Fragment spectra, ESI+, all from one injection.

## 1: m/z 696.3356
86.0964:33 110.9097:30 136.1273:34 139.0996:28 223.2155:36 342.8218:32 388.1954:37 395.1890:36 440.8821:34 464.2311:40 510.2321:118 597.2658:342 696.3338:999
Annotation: Peaks explained: 223.2155 C12H28N2Na+, 86.0964 C5H12N+. C32H47N7NaO9+; most likely C32H47N7O9 as [M+Na]+. No structure assigned. Retention time: 149 s.

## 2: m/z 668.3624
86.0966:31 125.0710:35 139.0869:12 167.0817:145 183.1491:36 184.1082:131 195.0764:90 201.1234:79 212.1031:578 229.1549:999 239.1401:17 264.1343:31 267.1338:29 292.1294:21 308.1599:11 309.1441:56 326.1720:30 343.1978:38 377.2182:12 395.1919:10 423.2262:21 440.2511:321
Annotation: Assigned ions: 229.1549 C11H21N2O3+, 212.1031 C9H14N3O3+. C30H50N7O10+; most likely C30H49N7O10 as [M+H]+. No structure assigned. Retention time: 147 s.

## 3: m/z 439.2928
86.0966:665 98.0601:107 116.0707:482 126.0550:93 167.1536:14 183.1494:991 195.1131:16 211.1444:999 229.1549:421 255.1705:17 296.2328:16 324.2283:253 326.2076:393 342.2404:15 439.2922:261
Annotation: Main product ions: 211.1444 C11H19N2O2+, 183.1494 C10H19N2O+, 86.0966 C5H12N+. C22H39N4O5+; most likely C22H38N4O5 as [M+H]+. No structure assigned. Retention time: 150 s.
Ranked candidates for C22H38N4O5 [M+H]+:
CC(C)CC(N)C(=O)N1CCCC1C(=O)NC(CC(C)C)C(=O)N1CCCC1C(=O)O (in silico): 0.07
CCC(C)C(N)C(=O)N1CCCC1C(=O)NC(CC(C)C)C(=O)N1CCCC1C(=O)O (in silico): 0.04
CCC(C)C(NC(=O)C1CCCN1C(=O)C(N)CC(C)C)C(=O)N1CCCC1C(=O)O (in silico): 0.03
none of these: 0.86

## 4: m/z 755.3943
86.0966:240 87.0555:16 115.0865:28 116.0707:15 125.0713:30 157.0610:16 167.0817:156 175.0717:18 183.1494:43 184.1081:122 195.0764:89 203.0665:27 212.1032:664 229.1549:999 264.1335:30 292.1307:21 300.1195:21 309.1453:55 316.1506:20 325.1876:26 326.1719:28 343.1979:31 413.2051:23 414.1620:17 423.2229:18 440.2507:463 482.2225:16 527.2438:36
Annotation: Main product ions: 229.1549 C11H21N2O3+, 212.1032 C9H14N3O3+, 195.0764 C9H11N2O3+, 184.1081 C8H14N3O2+, 167.0817 C8H11N2O2+, 86.0966 C5H12N+. C33H55N8O12+; most likely C33H54N8O12 as [M+H]+. No structure assigned. Retention time: 147 s.

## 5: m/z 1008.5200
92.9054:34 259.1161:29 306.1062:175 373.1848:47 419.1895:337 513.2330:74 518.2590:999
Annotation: No confident match or formula. Retention time: 145 s.

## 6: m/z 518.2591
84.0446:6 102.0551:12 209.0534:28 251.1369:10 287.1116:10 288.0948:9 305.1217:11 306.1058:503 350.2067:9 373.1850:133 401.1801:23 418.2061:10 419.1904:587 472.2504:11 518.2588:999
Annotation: Peaks explained: 373.1850 C17H26N4NaO4+, 209.0534 C7H10N2NaO4+. C23H37N5NaO7+; most likely C23H37N5O7 as [M+Na]+. No structure assigned. Retention time: 143 s.
Ranked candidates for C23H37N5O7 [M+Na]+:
CCC(C)C(NC(=O)C1CCCN1C(=O)CNC(=O)C1CCC(=O)N1)C(=O)NC(C(=O)O)C(C)C (in silico): 0.15
CC(C)CC(NC(=O)C1CCCN1C(=O)CNC(=O)C1CCC(=O)N1)C(=O)NC(C(=O)O)C(C)C (in silico): 0.07
none of these: 0.78

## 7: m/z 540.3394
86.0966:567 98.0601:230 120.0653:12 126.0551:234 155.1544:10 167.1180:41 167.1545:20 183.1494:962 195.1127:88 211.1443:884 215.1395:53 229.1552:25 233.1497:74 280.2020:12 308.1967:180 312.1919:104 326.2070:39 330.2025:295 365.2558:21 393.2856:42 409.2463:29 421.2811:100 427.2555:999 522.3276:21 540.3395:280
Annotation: Fragments: 427.2555 C20H35N4O6+, 211.1443 C11H19N2O2+, 183.1494 C10H19N2O+, 86.0966 C5H12N+. C26H46N5O7+; most likely C26H45N5O7 as [M+H]+. No structure assigned. Retention time: 148 s.
Ranked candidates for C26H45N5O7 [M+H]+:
CCC(C)C(N)C(=O)N1CCCC1C(=O)N1CCCC1C(=O)NC(CC(C)C)C(=O)NC(C(=O)O)C(C)O: 0.46
CCC(C)C(N)C(=O)N1CCCC1C(=O)N1CCCC1C(=O)NC(C(=O)NC(C(=O)O)C(C)O)C(C)CC (in silico): 0.04
CC(C)CC(N)C(=O)N1CCCC1C(=O)N1CCCC1C(=O)NC(CC(C)C)C(=O)NC(C(=O)O)C(C)O (in silico): 0.03
none of these: 0.47

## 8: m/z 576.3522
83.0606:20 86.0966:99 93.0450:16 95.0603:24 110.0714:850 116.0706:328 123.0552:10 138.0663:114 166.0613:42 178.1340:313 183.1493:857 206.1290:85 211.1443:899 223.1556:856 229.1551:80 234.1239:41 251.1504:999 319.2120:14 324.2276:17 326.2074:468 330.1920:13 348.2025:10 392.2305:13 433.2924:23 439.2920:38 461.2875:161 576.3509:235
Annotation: Main product ions: 211.1443 C11H19N2O2+, 183.1493 C10H19N2O+, 116.0706 C5H10NO2+, 110.0714 C5H8N3+. C28H46N7O6+; most likely C28H45N7O6 as [M+H]+. No structure assigned. Class: Polypeptides. Retention time: 142 s.
Ranked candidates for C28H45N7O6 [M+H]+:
CC(C)CC(NC(=O)C1CCCN1C(=O)C(CC(C)C)NC(=O)C(N)Cc1cnc[nH]1)C(=O)N1CCCC1C(=O)O: 0.30
CC(C)CC(N)C(=O)NC(Cc1cnc[nH]1)C(=O)N1CCCC1C(=O)NC(CC(C)C)C(=O)N1CCCC1C(=O)O (in silico): 0.04
none of these: 0.66

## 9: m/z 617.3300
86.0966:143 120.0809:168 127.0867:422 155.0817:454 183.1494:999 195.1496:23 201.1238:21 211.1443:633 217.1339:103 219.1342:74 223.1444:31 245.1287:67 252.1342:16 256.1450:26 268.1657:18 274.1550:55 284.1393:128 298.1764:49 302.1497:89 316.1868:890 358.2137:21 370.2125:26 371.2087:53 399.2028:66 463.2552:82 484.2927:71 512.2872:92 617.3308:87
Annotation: Peaks explained: 316.1868 C14H26N3O5+, 211.1443 C11H19N2O2+, 183.1494 C10H19N2O+. C30H45N6O8+; most likely C30H44N6O8 as [M+H]+. No structure assigned. Retention time: 154 s.
Ranked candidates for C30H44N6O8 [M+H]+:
CC(C)CC(NC(=O)C1CCCN1C(=O)C(Cc1ccccc1)NC(=O)C1CCCN1C(=O)CN)C(=O)NC(CO)C(=O)O (in silico): 0.08
CCC(C)C(NC(=O)C1CCCN1C(=O)C(Cc1ccccc1)NC(=O)C1CCCN1C(=O)CN)C(=O)NC(CO)C(=O)O (in silico): 0.08
none of these: 0.84

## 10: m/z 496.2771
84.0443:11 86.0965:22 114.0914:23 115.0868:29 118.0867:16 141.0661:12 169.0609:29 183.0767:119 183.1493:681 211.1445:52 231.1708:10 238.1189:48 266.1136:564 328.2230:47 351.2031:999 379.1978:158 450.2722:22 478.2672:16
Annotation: C23H38N5O7+; most likely C23H37N5O7 as [M+H]+. No structure assigned. Class: Polypeptides. Retention time: 143 s.
Ranked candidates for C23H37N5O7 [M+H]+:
CCC(C)C(NC(=O)C1CCCN1C(=O)CNC(=O)C1CCC(=O)N1)C(=O)NC(C(=O)O)C(C)C (in silico): 0.15
CC(C)CC(NC(=O)C1CCCN1C(=O)CNC(=O)C1CCC(=O)N1)C(=O)NC(C(=O)O)C(C)C (in silico): 0.04
none of these: 0.81

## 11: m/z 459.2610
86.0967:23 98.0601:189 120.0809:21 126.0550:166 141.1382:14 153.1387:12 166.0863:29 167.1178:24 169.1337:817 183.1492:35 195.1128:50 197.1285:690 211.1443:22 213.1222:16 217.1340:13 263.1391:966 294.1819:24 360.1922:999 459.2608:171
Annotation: Assigned ions: 360.1922 C19H26N3O4+, 263.1391 C14H19N2O3+, 169.1337 C9H17N2O+. C24H35N4O5+; most likely C24H34N4O5 as [M+H]+. No structure assigned. Retention time: 143 s.
Ranked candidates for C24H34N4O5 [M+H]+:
CC(C)C(N)C(=O)N1CCCC1C(=O)N1CCCC1C(=O)NC(Cc1ccccc1)C(=O)O (in silico): 0.23
none of these: 0.77

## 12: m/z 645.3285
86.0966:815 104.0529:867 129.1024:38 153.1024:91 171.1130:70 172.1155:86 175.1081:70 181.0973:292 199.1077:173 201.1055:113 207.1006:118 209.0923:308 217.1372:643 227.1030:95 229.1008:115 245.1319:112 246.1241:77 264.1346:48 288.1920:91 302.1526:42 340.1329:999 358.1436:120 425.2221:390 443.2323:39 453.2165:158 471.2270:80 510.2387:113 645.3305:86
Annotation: Fragment formulas: 217.1372 C10H21N2OS+, 209.0923 C10H13N2O3+, 199.1077 C9H15N2O3+, 181.0973 C9H13N2O2+, 104.0529 C4H10NS+, 86.0966 C5H12N+. C28H49N6O9S+; most likely C28H48N6O9S as [M+H]+. No structure assigned. Class: Polypeptides. Retention time: 149 s.
Ranked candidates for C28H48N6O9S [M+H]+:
CCC(C)C(NC(=O)C(CCSC)NC(=O)C1CCCN1C(=O)C(N)CCC(=O)O)C(=O)NCC(=O)NC(C(=O)O)C(C)C: 0.30
CSCCC(NC(=O)C1CCCN1C(=O)C(N)CCC(=O)O)C(=O)NC(CC(C)C)C(=O)NCC(=O)NC(C(=O)O)C(C)C (in silico): 0.06
none of these: 0.64

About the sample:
Organisms in the study include: Pseudomonas, Bacillus
Acquired on: Q Exactive
Study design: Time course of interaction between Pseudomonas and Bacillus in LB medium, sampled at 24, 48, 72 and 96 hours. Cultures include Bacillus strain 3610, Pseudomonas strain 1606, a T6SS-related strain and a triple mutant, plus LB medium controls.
Time: 48 hours
Project: Pseud Bac timecourse
Accession: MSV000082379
